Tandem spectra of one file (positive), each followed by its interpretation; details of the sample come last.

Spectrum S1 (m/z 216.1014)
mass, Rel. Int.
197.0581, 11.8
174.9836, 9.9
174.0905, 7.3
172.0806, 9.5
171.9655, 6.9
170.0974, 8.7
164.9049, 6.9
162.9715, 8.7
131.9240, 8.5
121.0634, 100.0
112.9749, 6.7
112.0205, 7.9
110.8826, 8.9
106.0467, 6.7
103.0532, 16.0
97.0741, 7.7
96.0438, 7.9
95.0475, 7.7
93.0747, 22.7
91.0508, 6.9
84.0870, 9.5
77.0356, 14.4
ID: Ion formula C13H14NO2+; adduct and structure open. Estimated probability 0.92. Retention 1.9 min.

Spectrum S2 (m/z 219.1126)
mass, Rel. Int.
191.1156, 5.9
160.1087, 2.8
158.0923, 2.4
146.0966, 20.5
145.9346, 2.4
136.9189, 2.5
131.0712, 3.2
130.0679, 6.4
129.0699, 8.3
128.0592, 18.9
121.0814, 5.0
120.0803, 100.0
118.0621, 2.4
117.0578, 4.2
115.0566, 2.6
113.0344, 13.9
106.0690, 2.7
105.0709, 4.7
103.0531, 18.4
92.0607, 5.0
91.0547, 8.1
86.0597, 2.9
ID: Main product ions: 146.0966 C10H12N+, 129.0699 C10H9+, 120.0803 C8H10N+, 113.0344 C4H5N2O2+, 103.0531 C8H7+, 91.0547 C7H7+. Ion C12H15N2O2+, likely [M+H]+ of C12H14N2O2; structure open. Estimated probability 0.95. Retention 2.5 min.
Ranked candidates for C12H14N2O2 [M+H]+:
  Cyclo(L-Phe-Ala), CC1NC(=O)C(Cc2ccccc2)NC1=O 45%
  not listed 55%

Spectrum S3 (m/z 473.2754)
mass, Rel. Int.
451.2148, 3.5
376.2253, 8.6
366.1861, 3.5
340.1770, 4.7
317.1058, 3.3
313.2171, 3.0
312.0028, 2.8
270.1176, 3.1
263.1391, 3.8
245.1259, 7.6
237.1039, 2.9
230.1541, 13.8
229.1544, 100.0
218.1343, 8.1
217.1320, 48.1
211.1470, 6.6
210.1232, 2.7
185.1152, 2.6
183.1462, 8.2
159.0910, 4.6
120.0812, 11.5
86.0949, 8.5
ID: Ion C25H37N4O5+, likely [M+H]+ of C25H36N4O5; structure open. Estimated probability 0.95. Retention 2.8 min.
Ranked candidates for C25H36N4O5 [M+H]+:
  CCC(C)C(NC(=O)C1CCCN1C(=O)C(Cc1ccccc1)NC(=O)C1CCCN1)C(=O)O (in silico) 19%
  CC(C)CC(NC(=O)C1CCCN1C(=O)C(Cc1ccccc1)NC(=O)C1CCCN1)C(=O)O (in silico) 3%
  not listed 78%

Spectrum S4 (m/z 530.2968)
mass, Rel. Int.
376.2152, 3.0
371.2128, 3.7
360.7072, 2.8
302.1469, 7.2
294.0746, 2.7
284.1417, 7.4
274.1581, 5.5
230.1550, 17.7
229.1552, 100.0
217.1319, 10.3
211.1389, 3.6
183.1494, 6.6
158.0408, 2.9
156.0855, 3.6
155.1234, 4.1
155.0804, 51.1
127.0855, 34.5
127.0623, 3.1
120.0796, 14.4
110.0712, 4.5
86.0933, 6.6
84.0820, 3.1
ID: Fragment formulas: 284.1417 C21H18N+, 229.1552 C11H21N2O3+, 217.1319 C13H17N2O+, 155.0804 C7H11N2O2+, 127.0855 C6H11N2O+, 120.0796 C8H10N+. Ion C27H40N5O6+, likely [M+H]+ of C27H39N5O6; structure open. Estimated probability 0.94. Retention 2.8 min.
Ranked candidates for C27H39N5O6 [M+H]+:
  CCC(C)C(NC(=O)C1CCCN1C(=O)C(Cc1ccccc1)NC(=O)C1CCCN1C(=O)CN)C(=O)O 49%
  CC(C)CC(NC(=O)C1CCCN1C(=O)C(Cc1ccccc1)NC(=O)C1CCCN1C(=O)CN)C(=O)O 21%
  not listed 30%

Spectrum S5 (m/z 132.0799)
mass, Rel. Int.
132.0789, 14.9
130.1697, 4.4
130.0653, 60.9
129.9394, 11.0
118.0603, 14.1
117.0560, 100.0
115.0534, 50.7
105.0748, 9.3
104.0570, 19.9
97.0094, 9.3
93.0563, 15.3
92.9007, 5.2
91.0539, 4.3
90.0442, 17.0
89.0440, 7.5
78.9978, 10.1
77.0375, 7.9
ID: Assigned ions: 115.0534 C9H7+, 91.0539 C7H7+, 77.0375 C6H5+. Ion formula C9H10N+; adduct and structure open. Estimated probability 0.99. Retention 2.0 min.

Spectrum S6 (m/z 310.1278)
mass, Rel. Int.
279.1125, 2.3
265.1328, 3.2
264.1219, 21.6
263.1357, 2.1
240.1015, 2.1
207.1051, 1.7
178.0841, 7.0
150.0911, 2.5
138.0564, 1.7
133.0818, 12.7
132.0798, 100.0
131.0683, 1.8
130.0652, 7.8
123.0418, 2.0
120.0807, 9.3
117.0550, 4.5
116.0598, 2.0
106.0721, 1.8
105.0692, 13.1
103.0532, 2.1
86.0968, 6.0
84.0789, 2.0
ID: Ion C15H20NO6+, likely [M+H]+ of C15H19NO6; structure open. Estimated probability 0.96. Retention 2.5 min.

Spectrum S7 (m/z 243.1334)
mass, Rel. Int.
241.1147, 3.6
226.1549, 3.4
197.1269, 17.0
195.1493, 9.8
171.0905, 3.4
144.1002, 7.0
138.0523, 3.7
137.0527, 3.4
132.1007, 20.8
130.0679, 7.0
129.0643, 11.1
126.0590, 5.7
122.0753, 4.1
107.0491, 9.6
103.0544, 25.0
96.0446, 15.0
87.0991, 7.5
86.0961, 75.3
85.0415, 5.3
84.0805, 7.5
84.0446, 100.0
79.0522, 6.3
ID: Ion formula C11H19N2O4+; adduct and structure open. Estimated probability 1.00. Retention 2.5 min.

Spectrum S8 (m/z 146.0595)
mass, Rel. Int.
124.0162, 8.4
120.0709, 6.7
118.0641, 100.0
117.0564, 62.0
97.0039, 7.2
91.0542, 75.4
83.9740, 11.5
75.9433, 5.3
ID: Ion formula C9H8NO+; adduct and structure open. Estimated probability 1.00. Retention 3.0 min.

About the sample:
Organism: Cutibacterium acnes
MS platform: maXis
Method: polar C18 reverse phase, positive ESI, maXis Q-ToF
Strain: Propionibacterium acnes HL036PA2
Medium: fecal culture medium with bile salts
Material: bacterial culture
Time: 72 h anaerobic incubation
Extract: methanol
Project: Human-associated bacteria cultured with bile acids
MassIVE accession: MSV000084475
